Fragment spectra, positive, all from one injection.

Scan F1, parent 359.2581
359.2582 100 precursor
341.2478 12 C23H33O2+ loss of H2O
323.2373 9 C23H31O+ loss of 2 H2O
205.1589 14 C14H21O+ loss of C9H14O2
189.1274 15 C13H17O+ loss of C10H18O2
171.1169 9 C13H15+ loss of C10H20O3
147.1169 7 C11H15+
147.0804 7 C10H11O+
145.1012 10 C11H13+
133.1014 11 C10H13+
121.1014 8 C9H13+
119.0858 14 C9H11+
109.1016 7 C8H13+
107.0859 8 C8H11+
105.0704 11 C8H9+
97.0654 9 C6H9O+
95.0861 8 C7H11+
93.0704 7 C7H9+
Likely formula C23H34O3 ([M+H]+, ion C23H35O3+). Confidence 0.82. Collision energy 27.5.

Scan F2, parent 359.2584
359.2588 81 precursor
341.2476 79 C23H33O2+ loss of H2O
323.2372 80 C23H31O+ loss of 2 H2O
205.1589 100
159.1171 41 C12H15+
145.1013 38 C11H13+
139.0755 96
137.0963 60 C9H13O+
133.1016 46 C10H13+
121.1016 61 C9H13+
121.0652 33 C8H9O+
119.0859 58 C9H11+
111.0808 43 C7H11O+
109.1017 53 C8H13+
107.0861 63 C8H11+
105.0704 42 C8H9+
95.0861 48 C7H11+
93.0705 86 C7H9+
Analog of Medrysone (CC(=O)C1CCC2C3CC(C)C4=CC(=O)CCC4(C)C3C(O)CC12C); mass difference +14.0157, +CH2. Ion C23H35O3+, neutral C23H34O3. The formula is firmer than the structure. Collision energy 27.5.

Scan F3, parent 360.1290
342.1459 1
328.1265 2
298.1149 2
181.0496 27 C9H9O4+ loss of C6H13NO5
164.0419 1
163.0391 69 C9H7O3+ loss of C6H15NO6
161.0603 1
153.0544 2
149.0235 100 C8H5O3+
137.0600 3
135.0446 3
133.0288 4 C8H5O2+
121.0286 4
91.0548 2
85.0290 3
70.0659 2
69.9583 5
65.0393 1
Likely formula C15H18O9 ([M+NH4]+, ion C15H22NO9+). Class: Organooxygen compounds. Confidence 0.99. Collision energy 27.5.
Ranked candidates for C15H18O9 [M+NH4]+: COC(=O)c1ccccc1C(=O)OC1OC(CO)C(O)C(O)C1O (in silico) (0.15) | something else (0.85)

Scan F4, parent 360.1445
360.1444 25 precursor
343.1177 4
342.1345 4
325.1073 5 C19H17O5+ loss of H2O + NH3
208.0970 100 C11H14NO3+ loss of C8H8O3
191.0704 61 C11H11O3+ loss of C8H11NO3
190.0866 13 C11H12NO2+ loss of C8H10O4
179.0703 6 C10H11O3+ loss of C9H11NO3
173.0600 7 C11H9O2+ loss of C8H13NO4
165.0551 5 C9H9O3+ loss of C10H13NO3
163.0755 15 C10H11O2+ loss of C9H11NO4
147.0441 9 C9H7O2+
145.0649 3
135.0805 4
123.0444 22 C7H7O2+
121.0653 4 C8H9O+
117.0703 4
95.0497 3
Ion formula C19H22NO6+; adduct and structure open. Class: Flavonoids. Confidence 0.99. Collision energy 27.5.

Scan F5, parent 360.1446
360.1446 23 precursor
343.1178 4 C19H19O6+ loss of NH3
342.1331 3
325.1081 5 C19H17O5+ loss of H2O + NH3
208.0971 100 C11H14NO3+ loss of C8H8O3
191.0705 58 C11H11O3+ loss of C8H11NO3
190.0867 12 C11H12NO2+ loss of C8H10O4
179.0704 4 C10H11O3+ loss of C9H11NO3
173.0600 7 C11H9O2+ loss of C8H13NO4
165.0549 4 C9H9O3+ loss of C10H13NO3
163.0756 14 C10H11O2+ loss of C9H11NO4
149.0600 3
147.0442 9 C9H7O2+
145.0651 3
135.0805 3
123.0444 18 C7H7O2+
121.0652 4
70.0660 3
Ion formula C19H22NO6+; adduct and structure open. Class: Flavonoids. Confidence 0.99. Collision energy 27.5.

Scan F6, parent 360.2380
189.1120 29 C9H17O4+ loss of C9H17NO2
131.0856 25 C10H11+
125.0964 63 C8H13O+
115.0755 42 C6H11O2+
107.0858 29 C8H11+
105.0702 30 C8H9+
97.1018 83 C7H13+
97.0655 50 C6H9O+
93.0708 44 C7H9+
91.0549 40 C7H7+
83.0862 54 C6H11+
81.0705 59 C6H9+
79.0550 55 C6H7+
71.0500 71 C4H7O+
69.0708 100 C5H9+
67.0551 89 C5H7+
59.0500 73 C3H7O+
55.0552 84 C4H7+
Likely formula C18H30O6 ([M+NH4]+, ion C18H34NO6+). Confidence 0.94. Collision energy 27.5.

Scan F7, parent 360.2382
125.0965 29 C8H13O+
107.0858 19 C8H11+
105.0703 17 C8H9+
97.1017 34 C7H13+
97.0654 50 C6H9O+
95.0860 24 C7H11+
95.0497 20 C6H7O+
93.0704 27 C7H9+
91.0547 21 C7H7+
83.0865 38 C6H11+
81.0706 45 C6H9+
81.0341 22 C5H5O+
79.0551 35 C6H7+
71.0500 46 C4H7O+
69.0708 100 C5H9+
67.0551 48 C5H7+
59.0501 38 C3H7O+
55.0551 50 C4H7+
Likely formula C18H30O6 ([M+NH4]+, ion C18H34NO6+). Confidence 0.93. Collision energy 27.5.

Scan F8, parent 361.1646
317.1379 20 C18H21O5+ loss of C2H4O
285.1117 36 C17H17O4+ loss of C3H8O2
257.1176 19 C16H17O3+ loss of C4H8O3
253.0863 21
189.0911 81 C12H13O2+ loss of C8H12O4
181.0860 100 C10H13O3+ loss of C10H12O3
167.0707 72 C9H11O3+ loss of C11H14O3
163.0754 31 C10H11O2+ loss of C10H14O4
161.0599 43 C10H9O2+
157.0650 24 C11H9O+
153.0547 19 C8H9O3+
151.0755 21 C9H11O2+
137.0599 24 C8H9O2+
129.0701 29 C10H9+
121.0651 23 C8H9O+
107.0496 50 C7H7O+
103.0547 19 C8H7+
91.0549 34 C7H7+
Ion formula C20H25O6+; adduct and structure open. Confidence 1.00. Collision energy 27.5.

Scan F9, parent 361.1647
317.1389 17 C18H21O5+ loss of C2H4O
315.1218 19
285.1122 36 C17H17O4+ loss of C3H8O2
257.1171 19 C16H17O3+ loss of C4H8O3
225.0917 20 C15H13O2+ loss of C5H12O4
207.1018 21 C12H15O3+ loss of C8H10O3
189.0911 76 C12H13O2+ loss of C8H12O4
181.0861 100 C10H13O3+ loss of C10H12O3
167.0706 69 C9H11O3+ loss of C11H14O3
163.0755 22 C10H11O2+ loss of C10H14O4
161.0600 42 C10H9O2+
157.0649 17 C11H9O+
151.0755 19 C9H11O2+
137.0599 24 C8H9O2+
129.0704 26 C10H9+
121.0652 26 C8H9O+
107.0497 34 C7H7O+
91.0548 28 C7H7+
Ion formula C20H25O6+; adduct and structure open. Confidence 1.00. Collision energy 27.5.

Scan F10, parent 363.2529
363.2535 100 precursor
173.1323 5 C13H17+ loss of C9H18O4
159.1174 5 C12H15+
147.1165 5 C11H15+
145.1011 6 C11H13+
139.0755 10 C8H11O2+
133.1013 12 C10H13+
121.1015 8 C9H13+
119.0859 15 C9H11+
109.1015 11 C8H13+
107.0859 11 C8H11+
105.0704 7 C8H9+
95.0861 9 C7H11+
93.0704 12 C7H9+
91.0548 7 C7H7+
81.0706 7 C6H9+
79.0550 6 C6H7+
67.0551 6 C5H7+
Likely formula C22H34O4 ([M+H]+, ion C22H35O4+). Confidence 0.84. Collision energy 27.5.

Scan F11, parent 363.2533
363.2533 100 precursor
187.1483 2 C14H19+ loss of C8H16O4
147.1170 3 C11H15+
145.1014 3 C11H13+
139.0754 7
133.1014 6 C10H13+
123.0806 4 C8H11O+
121.1015 3 C9H13+
121.0651 8 C8H9O+
119.0860 4 C9H11+
109.1015 2 C8H13+
107.0858 4 C8H11+
105.0703 3 C8H9+
95.0860 4 C7H11+
93.0706 4 C7H9+
91.0548 2 C7H7+
81.0706 3 C6H9+
67.0551 2 C5H7+
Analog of 3-HYDROXY-4-(SUCCIN-2-YL)-CARYOLANE delta-LACTONE (CC12CCC3C(CC3(C)C)C3(C1)OC(=O)CC(C(=O)O)C3CC2); mass difference +42.0470, +C3H6. Formula C22H34O4, [M+H]+. The link is tentative. Collision energy 27.5.

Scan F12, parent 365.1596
365.1606 60 precursor
347.1505 44 C19H23O6+ loss of H2O
261.1487 86 C16H21O3+ loss of C3H4O4
243.1378 62 C16H19O2+ loss of C3H6O5
147.1171 50 C11H15+
145.1012 71 C11H13+
135.1171 54 C10H15+
133.1016 64 C10H13+
131.0857 46 C10H11+
119.0859 86 C9H11+
107.0860 95 C8H11+
105.0704 100 C8H9+
93.0705 94 C7H9+
91.0548 55 C7H7+
81.0705 63 C6H9+
81.0343 58 C5H5O+
79.0549 45 C6H7+
69.0343 83 C4H5O+
Ion formula C19H25O7+; adduct and structure open. Confidence 0.99. Collision energy 27.5.

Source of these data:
Source given for the study: Rosa multiflora
Mass spectrometer: Q Exactive
Dataset: Reference metabolome of Rosa multiflora, several tissues, redundant spectra removed
